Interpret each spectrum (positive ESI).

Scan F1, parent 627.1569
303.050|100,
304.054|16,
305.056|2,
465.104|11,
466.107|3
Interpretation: Ion C27H31O17+, likely [M+H]+ of C27H30O17; structure open. Observed at 3.5 min.
Structure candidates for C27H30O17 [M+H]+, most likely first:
  q-Gal-glu, O=c1c(OC2OC(CO)C(O)C(O)C2O)c(-c2ccc(O)c(O)c2)oc2cc(OC3OC(CO)C(O)C(O)C3O)cc(O)c12 0.41
  Quercetin-3,4'-O-di-beta-glucoside, O=c1c(OC2OC(CO)C(O)C(O)C2O)c(-c2ccc(OC3OC(CO)C(O)C(O)C3O)c(O)c2)oc2cc(O)cc(O)c12 0.08
  Linocinamarin, O=c1c(OC2OC(CO)C(O)C(O)C2O)c(-c2ccc(O)cc2)oc2c(OC3OC(CO)C(O)C(O)C3O)c(O)cc(O)c12 0.07
  Quercetin 3-gentiobioside, O=c1c(OC2OC(COC3OC(CO)C(O)C(O)C3O)C(O)C(O)C2O)c(-c2ccc(O)c(O)c2)oc2cc(O)cc(O)c12 0.04
  not listed 0.40

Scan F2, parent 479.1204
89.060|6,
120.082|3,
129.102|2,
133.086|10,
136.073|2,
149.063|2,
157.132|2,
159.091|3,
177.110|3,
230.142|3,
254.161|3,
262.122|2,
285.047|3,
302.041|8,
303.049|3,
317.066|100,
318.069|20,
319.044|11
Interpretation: Peaks explained: 319.044 C15H11O8+, 317.066 C16H13O7+. The ion is C22H23O12+. Likely class: Flavonoids. Observed at 3.6 min.

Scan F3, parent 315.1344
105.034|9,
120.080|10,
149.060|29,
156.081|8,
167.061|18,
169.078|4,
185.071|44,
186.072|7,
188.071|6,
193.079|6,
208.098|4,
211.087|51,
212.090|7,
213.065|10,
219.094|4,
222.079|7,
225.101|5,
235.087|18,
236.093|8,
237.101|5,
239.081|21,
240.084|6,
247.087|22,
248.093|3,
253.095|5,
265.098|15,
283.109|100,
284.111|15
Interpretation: Main product ions: 283.109 C16H15N2O3+, 211.087 C13H11N2O+, 185.071 C11H9N2O+. Ion C17H19N2O4+, likely [M+H]+ of C17H18N2O4; structure open. Likely class: Harmala alkaloids. Observed at 3.7 min.
Structure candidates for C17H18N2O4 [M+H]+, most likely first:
  COC(CC(=O)c1nccc2c1[nH]c1ccccc12)C(O)CO (in silico) 0.13
  not listed 0.87

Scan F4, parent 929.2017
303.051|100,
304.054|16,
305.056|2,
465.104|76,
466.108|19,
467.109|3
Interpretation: The ion is C42H41O24+. Likely class: Flavonoids. Observed at 4.1 min.

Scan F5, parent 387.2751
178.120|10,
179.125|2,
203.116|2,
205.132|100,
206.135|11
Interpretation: The ion is C20H36N4NaO2+. Observed at 4.2 min.

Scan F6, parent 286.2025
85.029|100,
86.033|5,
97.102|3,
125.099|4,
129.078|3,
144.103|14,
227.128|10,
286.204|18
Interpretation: The ion is C15H28NO4+. Likely class: Fatty Acyls. Observed at 4.3 min.

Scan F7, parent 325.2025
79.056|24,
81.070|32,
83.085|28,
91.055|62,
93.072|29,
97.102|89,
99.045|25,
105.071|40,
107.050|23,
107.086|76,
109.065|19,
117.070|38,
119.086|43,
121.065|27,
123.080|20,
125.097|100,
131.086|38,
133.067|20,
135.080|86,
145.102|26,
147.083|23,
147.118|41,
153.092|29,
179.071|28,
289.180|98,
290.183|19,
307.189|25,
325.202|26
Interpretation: Precursor ion composition C18H29O5+; no structure assigned. Observed at 4.3 min.

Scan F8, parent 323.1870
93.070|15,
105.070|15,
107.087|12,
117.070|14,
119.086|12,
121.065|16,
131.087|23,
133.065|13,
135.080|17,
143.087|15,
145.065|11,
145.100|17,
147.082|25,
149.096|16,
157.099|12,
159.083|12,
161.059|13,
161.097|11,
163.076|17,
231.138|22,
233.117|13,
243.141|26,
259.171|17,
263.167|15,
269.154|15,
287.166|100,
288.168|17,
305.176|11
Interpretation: Main product ions: 287.166 C18H23O3+, 231.138 C15H19O2+, 163.076 C10H11O2+. Formula only (level 4): C18H26O5, [M+H]+. Observed at 4.4 min.

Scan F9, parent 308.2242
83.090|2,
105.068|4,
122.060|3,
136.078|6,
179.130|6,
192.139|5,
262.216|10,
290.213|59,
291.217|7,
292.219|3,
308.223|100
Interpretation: Peaks explained: 290.213 C18H28NO2+, 262.216 C17H28NO+, 192.139 C12H18NO+. Ion C18H30NO3+, likely [M+H]+ of C18H29NO3; structure open. Observed at 4.7 min.
Structure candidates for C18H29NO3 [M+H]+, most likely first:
  1-hydroxy-12-(5-hydroxy-6-methylpyridin-2-yl)dodecan-6-one, Cc1nc(CCCCCCC(=O)CCCCCO)ccc1O 0.06
  12-(4-hydroxyanilino)dodecanoic acid, O=C(O)CCCCCCCCCCCNc1ccc(O)cc1 0.04
  O=C(O)CC1(CN2CC3(CCCCC3)CC2=O)CCCCC1 0.03
  not listed 0.87

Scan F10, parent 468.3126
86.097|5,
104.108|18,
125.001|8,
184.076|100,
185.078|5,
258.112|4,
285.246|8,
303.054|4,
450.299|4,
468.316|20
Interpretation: The ion is C22H47NO7P+. Likely class: Glycerophospholipids. Observed at 6.4 min.

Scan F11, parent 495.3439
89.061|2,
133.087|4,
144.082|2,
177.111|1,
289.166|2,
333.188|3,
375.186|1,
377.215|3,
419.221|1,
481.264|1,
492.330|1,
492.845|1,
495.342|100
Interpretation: Not annotated. Observed at 9.4 min.

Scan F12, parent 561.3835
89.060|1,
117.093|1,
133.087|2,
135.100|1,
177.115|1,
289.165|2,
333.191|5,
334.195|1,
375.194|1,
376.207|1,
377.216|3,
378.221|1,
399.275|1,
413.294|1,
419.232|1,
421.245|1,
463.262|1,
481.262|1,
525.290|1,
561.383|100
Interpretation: No annotation. Observed at 9.4 min.

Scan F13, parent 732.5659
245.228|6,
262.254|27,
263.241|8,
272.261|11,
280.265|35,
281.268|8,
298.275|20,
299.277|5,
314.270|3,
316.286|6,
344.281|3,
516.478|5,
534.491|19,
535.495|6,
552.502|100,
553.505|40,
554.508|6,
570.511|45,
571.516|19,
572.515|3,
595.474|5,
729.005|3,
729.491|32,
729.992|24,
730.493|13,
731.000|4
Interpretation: Ion C40H78NO10+, likely [M+H]+ of C40H77NO10; structure open. Observed at 9.7 min.

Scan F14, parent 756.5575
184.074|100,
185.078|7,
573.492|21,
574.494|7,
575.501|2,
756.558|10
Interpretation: [M+H]+ of PC 34:3, C42H78NO8P (rule-based lipid annotation). Observed at 9.7 min.

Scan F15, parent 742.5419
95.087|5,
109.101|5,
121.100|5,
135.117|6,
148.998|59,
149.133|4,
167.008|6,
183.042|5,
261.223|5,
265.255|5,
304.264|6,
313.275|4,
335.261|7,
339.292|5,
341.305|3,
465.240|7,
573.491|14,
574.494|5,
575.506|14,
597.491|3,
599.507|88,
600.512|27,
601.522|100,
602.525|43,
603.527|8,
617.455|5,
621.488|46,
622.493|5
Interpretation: [M+H]+ of PE 36:3, C41H76NO8P (rule-based lipid annotation). Observed at 9.9 min.

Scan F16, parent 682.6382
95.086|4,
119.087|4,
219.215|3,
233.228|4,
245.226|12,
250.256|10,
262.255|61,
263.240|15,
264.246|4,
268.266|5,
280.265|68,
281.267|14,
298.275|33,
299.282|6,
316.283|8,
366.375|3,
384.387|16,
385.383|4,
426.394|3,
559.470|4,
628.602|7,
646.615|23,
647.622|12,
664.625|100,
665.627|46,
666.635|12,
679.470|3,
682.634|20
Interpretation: Fragment formulas: 664.625 C42H82NO4+, 298.275 C18H36NO2+, 280.265 C18H34NO+. Ion C42H84NO5+, likely [M+H]+ of C42H83NO5; structure open. Likely class: Sphingolipids. Observed at 10.1 min.

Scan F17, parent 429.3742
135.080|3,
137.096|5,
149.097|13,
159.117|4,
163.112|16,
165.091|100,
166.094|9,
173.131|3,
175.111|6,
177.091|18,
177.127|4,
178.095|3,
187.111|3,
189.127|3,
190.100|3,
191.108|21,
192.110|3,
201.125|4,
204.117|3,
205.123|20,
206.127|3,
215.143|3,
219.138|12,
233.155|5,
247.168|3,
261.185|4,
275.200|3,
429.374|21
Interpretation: The ion is C29H49O2+. Likely class: Prenol lipids. Observed at 10.7 min.
Structure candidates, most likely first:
  Cc1c(C)c2c(c(C)c1O)C=CC(C)(CCCC(C)CCCC(C)CCCC(C)C)O2 as [M+H]+ 0.12
  Tocopherylquinone, CC1=C(C)C(=O)C(CCC(C)(O)CCCC(C)CCCC(C)CCCC(C)C)=C(C)C1=O as [M+H-H2O]+ 0.09
  Cc1c(C)c2c(c(C)c1O)CCC(C)(CCCC(C)CCCC(C)CCCC(C)(C)O)O2 as [M+H-H2O]+ 0.04
  13-hydroxy-alpha-tocopherol, Cc1c(C)c2c(c(C)c1O)CCC(C)(CCCC(C)CCCC(C)CCCC(C)CO)O2 as [M+H-H2O]+ 0.03
  not listed 0.72

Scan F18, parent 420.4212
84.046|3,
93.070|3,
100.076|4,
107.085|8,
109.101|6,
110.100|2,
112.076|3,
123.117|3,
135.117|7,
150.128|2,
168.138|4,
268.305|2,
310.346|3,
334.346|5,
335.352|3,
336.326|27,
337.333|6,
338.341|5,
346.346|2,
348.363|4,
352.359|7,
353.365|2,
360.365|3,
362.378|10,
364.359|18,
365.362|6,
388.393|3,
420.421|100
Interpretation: Level 4: C28H53NO | [M+H]+. Observed at 10.7 min.

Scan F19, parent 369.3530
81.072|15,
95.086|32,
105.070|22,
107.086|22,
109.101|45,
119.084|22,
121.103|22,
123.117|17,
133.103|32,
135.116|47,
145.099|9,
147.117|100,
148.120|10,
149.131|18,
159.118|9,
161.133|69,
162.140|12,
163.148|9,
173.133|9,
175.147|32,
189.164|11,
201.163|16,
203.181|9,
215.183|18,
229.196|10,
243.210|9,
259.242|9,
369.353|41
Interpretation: Main product ions: 161.133 C12H17+, 147.117 C11H15+. The ion is C27H45+. Likely class: Steroids and steroid derivatives. Observed at 11.1 min.

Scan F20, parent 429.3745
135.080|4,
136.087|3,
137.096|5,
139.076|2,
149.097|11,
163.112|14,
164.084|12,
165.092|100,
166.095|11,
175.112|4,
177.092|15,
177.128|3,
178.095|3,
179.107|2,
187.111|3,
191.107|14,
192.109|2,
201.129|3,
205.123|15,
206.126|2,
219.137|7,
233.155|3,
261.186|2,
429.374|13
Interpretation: Peaks explained: 205.123 C13H17O2+, 177.092 C11H13O2+, 165.092 C10H13O2+. Ion C29H49O2+, likely [M+H]+ of C29H48O2; structure open. Likely class: Prenol lipids. Observed at 11.2 min.
Structure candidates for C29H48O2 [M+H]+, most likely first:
  C=C(C)CCCC(C)CCCC(C)CCCC1(C)CCc2c(C)c(O)c(C)c(C)c2O1 0.30
  C=C(C)C(CCC(C)CCCC(C)C)CCC1(C)CCc2c(C)c(O)c(C)c(C)c2O1 0.03
  not listed 0.67

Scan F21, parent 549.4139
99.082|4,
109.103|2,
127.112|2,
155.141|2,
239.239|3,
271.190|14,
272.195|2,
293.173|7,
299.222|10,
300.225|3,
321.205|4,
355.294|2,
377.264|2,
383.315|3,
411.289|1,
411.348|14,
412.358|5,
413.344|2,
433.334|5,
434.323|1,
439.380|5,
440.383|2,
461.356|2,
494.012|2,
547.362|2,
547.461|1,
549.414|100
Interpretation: Tentative composition C31H58NaO6+. Observed at 11.3 min.

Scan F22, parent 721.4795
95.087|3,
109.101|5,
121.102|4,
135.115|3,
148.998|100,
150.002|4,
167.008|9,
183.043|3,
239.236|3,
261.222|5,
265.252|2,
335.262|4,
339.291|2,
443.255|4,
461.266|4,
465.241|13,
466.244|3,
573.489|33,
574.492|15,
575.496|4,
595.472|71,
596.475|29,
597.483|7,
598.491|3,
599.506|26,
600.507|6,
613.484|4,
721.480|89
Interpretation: Assigned ions: 167.008 C2H9NaO5P+, 148.998 C2H7NaO4P+. Ion C39H71NaO8P+, likely [M+Na]+ of C39H71O8P; structure open. Observed at 11.6 min.
Structure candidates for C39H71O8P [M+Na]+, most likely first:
  CCC=CCC=CCC=CCCCCCCCC(=O)OC(COC(=O)CCCCCCCCCCCCCCC)COP(=O)(O)OCC 0.30
  CCC=CCC=CCC=CCCCCCCCC(=O)OCC(COP(=O)(O)OCC)OC(=O)CCCCCCCCCCCCCCC (in silico) 0.06
  CCCCC=CCCCCCCCC(=O)OCC(COP(=O)(O)OCC)OC(=O)CCCCCCCCCC=CCC=CCCCCC 0.05
  not listed 0.59

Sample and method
Source given for the study: food metagenome
MS platform: maXis
Preparation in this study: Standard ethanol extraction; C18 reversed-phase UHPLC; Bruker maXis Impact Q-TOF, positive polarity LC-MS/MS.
Treatment: cooked
Method: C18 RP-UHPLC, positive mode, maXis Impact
Extract: ethanol
Dataset: GFOP - Food - Plate12 fruit vegetable
